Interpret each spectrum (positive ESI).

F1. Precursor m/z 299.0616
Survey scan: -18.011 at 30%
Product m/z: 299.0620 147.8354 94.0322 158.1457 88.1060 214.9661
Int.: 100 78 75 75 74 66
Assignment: No confident match or formula. Retention 1482 s. CE 23.

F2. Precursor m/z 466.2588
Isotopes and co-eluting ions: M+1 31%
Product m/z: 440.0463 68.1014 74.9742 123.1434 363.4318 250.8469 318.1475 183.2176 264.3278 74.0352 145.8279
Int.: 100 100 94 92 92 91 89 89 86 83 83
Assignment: Unassigned. Retention 1487 s. CE 23.

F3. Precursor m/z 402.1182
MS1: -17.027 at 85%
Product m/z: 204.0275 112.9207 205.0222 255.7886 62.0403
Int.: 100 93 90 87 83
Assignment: No annotation. Retention 1513 s. CE 23.

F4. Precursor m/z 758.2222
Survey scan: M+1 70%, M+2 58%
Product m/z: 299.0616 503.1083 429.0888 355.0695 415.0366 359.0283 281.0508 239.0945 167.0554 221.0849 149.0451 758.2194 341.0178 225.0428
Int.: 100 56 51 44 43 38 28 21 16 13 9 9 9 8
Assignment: Not annotated. Retention 1521 s. CE 23.

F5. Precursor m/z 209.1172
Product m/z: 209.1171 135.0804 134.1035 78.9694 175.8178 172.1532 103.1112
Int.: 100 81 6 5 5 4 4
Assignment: Ion formula C12H17O3+; adduct and structure open. Retention 1523 s. CE 23.
Peak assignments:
- 209.1171: precursor
- 135.0804: C9H11O+ (loss of C3H6O2)

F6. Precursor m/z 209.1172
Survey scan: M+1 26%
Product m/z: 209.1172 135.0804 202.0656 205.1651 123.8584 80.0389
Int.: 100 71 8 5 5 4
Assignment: Ion formula C12H17O3+; adduct and structure open. Retention 1533 s. CE 23.
Peak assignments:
- 209.1172: precursor
- 135.0804: C9H11O+ (loss of C3H6O2)

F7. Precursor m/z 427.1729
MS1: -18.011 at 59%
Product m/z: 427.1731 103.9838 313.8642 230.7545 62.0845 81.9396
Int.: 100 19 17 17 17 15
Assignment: No annotation. Retention 1535 s. CE 23.

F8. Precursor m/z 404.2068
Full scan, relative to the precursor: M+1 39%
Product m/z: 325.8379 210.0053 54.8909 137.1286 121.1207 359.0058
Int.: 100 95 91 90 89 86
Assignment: Unknown. Retention 1540 s. CE 23.

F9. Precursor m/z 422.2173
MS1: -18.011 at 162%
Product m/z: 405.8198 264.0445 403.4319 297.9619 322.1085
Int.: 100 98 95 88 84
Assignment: No annotation. Retention 1549 s. CE 23.

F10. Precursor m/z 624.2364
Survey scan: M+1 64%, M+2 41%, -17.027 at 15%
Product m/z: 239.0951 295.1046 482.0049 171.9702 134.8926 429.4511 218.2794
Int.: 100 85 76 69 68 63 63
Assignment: Unassigned. Retention 1550 s. CE 23.

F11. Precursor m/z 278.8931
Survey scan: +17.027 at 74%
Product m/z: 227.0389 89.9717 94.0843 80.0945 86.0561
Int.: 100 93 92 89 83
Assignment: No annotation. Retention 1552 s. CE 23.

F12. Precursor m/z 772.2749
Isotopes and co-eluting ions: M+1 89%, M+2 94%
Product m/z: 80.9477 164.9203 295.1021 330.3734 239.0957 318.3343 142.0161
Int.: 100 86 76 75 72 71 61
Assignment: Unknown. Retention 1553 s. CE 23.

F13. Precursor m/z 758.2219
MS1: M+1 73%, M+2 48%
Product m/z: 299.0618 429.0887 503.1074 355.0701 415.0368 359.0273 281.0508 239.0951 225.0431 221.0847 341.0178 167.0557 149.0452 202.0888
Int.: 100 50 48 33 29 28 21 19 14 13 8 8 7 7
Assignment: No confident match or formula. Retention 1553 s. CE 23.

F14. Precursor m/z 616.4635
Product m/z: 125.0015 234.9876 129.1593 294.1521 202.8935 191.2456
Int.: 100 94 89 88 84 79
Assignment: Not annotated. Retention 1563 s. CE 23.

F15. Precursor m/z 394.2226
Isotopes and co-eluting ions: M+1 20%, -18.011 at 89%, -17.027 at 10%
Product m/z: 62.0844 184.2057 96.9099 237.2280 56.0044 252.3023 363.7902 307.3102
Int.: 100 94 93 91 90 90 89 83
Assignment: No annotation. Retention 1573 s. CE 23.

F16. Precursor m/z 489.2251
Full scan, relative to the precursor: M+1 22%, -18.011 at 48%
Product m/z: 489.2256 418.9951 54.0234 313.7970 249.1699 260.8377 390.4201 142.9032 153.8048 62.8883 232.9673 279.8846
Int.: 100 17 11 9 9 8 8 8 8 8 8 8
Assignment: Not annotated. Retention 1573 s. CE 23.

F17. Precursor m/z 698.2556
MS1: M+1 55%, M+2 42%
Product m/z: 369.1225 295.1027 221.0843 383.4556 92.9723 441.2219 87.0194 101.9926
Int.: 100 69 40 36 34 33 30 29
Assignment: Unassigned. Retention 1581 s. CE 23.

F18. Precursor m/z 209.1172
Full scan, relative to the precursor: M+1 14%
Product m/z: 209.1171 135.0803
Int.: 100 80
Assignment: Ion formula C12H17O3+; adduct and structure open. Retention 1587 s. CE 23.
Peak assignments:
- 209.1171: precursor
- 135.0803: C9H11O+ (loss of C3H6O2)

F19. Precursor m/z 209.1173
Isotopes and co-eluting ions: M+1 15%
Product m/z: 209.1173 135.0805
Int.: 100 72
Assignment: Ion formula C12H17O3+; adduct and structure open. Retention 1597 s. CE 23.
Peak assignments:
- 209.1173: precursor
- 135.0805: C9H11O+ (loss of C3H6O2)

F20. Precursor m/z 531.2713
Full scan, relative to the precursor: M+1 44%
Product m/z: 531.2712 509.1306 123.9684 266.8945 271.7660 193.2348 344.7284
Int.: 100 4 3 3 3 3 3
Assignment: No annotation. Retention 1601 s. CE 23.

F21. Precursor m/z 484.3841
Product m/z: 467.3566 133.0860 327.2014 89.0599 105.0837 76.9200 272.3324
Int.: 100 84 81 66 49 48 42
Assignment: C24H54NO8+; most likely C24H50O8 as [M+NH4]+. No structure assigned. Likely class: Organooxygen compounds. Retention 1604 s. CE 23.
Peak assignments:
- 467.3566: C24H51O8+ (loss of NH3)
- 327.2014: C14H31O8+ (loss of C10H23N)
- 133.0860: C6H13O3+
- 89.0599: C4H9O2+
Candidates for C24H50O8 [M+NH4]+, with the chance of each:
- 0.48 CCCCCCCCCCOCCOCCOCCOCCOCCOCCOCCO
- 0.52 other

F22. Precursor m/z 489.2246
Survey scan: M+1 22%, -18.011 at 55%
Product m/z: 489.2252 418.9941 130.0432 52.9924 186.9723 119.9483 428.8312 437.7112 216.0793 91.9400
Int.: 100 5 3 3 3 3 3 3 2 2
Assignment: No confident match or formula. Retention 1605 s. CE 23.

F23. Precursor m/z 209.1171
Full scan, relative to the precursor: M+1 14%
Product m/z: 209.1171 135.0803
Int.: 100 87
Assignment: Ion formula C12H17O3+; adduct and structure open. Retention 1608 s. CE 23.
Peak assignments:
- 209.1171: precursor
- 135.0803: C9H11O+ (loss of C3H6O2)

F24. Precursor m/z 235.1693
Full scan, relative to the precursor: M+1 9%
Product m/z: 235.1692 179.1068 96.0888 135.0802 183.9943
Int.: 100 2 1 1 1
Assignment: Ion formula C15H23O2+; adduct and structure open. Retention 1608 s. CE 23.
Peak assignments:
- 235.1692: precursor
- 179.1068: C11H15O2+ (loss of C4H8)
- 135.0802: C9H11O+ (loss of C6H12O)
Candidates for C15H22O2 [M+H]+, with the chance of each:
- 0.14 6-methoxy-2,2,4,4,7-pentamethyl-3H-chromene, COc1cc2c(cc1C)OC(C)(C)CC2(C)C
- 0.86 other

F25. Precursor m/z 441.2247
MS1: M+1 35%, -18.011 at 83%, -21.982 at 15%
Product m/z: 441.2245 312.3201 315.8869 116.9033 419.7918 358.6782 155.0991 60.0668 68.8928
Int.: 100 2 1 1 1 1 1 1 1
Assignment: Not annotated. Retention 1611 s. CE 23.

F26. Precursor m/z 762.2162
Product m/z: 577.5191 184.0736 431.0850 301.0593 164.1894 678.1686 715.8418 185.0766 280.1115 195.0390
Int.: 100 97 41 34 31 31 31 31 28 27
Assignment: No confident match or formula. Retention 1611 s. CE 23.

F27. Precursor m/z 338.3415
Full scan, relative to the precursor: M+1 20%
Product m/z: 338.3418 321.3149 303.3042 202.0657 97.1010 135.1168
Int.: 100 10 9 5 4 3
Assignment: Ion formula C22H44NO+; adduct and structure open. Retention 1616 s. CE 23.
Peak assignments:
- 338.3418: precursor
- 321.3149: C22H41O+ (loss of NH3)
- 303.3042: C22H39+ (loss of H2O + NH3)
- 135.1168: C10H15+
- 97.1010: C7H13+

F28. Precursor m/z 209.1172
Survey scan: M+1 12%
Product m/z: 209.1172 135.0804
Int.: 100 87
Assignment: Ion formula C12H17O3+; adduct and structure open. Retention 1619 s. CE 23.
Peak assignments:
- 209.1172: precursor
- 135.0804: C9H11O+ (loss of C3H6O2)

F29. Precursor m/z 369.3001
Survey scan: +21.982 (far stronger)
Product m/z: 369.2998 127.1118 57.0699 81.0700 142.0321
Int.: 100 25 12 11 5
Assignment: Ion formula C22H41O4+; adduct and structure open. Likely class: Fatty Acyls. Retention 1628 s. CE 23.
Peak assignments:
- 369.2998: precursor
- 127.1118: C8H15O+
- 81.0700: C6H9+
- 57.0699: C4H9+
Candidates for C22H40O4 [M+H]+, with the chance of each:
- 0.24 (3-octanoyloxycyclohexyl) octanoate, CCCCCCCC(=O)OC1CCCC(OC(=O)CCCCCCC)C1
- 0.07 [2-(2-ethylhexanoyloxy)cyclohexyl] 2-ethylhexanoate, CCCCC(CC)C(=O)OC1CCCCC1OC(=O)C(CC)CCCC
- 0.07 [2-(2-propylpentanoyloxy)cyclohexyl] 2-propylpentanoate, CCCC(CCC)C(=O)OC1CCCCC1OC(=O)C(CCC)CCC
- 0.07 [2-(2-methylheptanoyloxy)cyclohexyl] 2-methylheptanoate, CCCCCC(C)C(=O)OC1CCCCC1OC(=O)C(C)CCCCC
- 0.06 (4-octanoyloxycyclohexyl) octanoate, CCCCCCCC(=O)OC1CCC(OC(=O)CCCCCCC)CC1
- 0.49 other

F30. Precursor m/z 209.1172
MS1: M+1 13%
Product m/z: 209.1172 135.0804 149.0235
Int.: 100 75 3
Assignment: Ion formula C12H17O3+; adduct and structure open. Retention 1630 s. CE 23.
Peak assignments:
- 209.1172: precursor
- 135.0804: C9H11O+ (loss of C3H6O2)

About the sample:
Sample origin: Homo sapiens
Acquired on: Thermo Orbitrap Exploris 240
This injection: time: 24 hours post infection; treatment: HCMV infection (TB40/E-GFP); strain: HFF-hTERT fibroblasts; material: cultured fibroblast cells
Title: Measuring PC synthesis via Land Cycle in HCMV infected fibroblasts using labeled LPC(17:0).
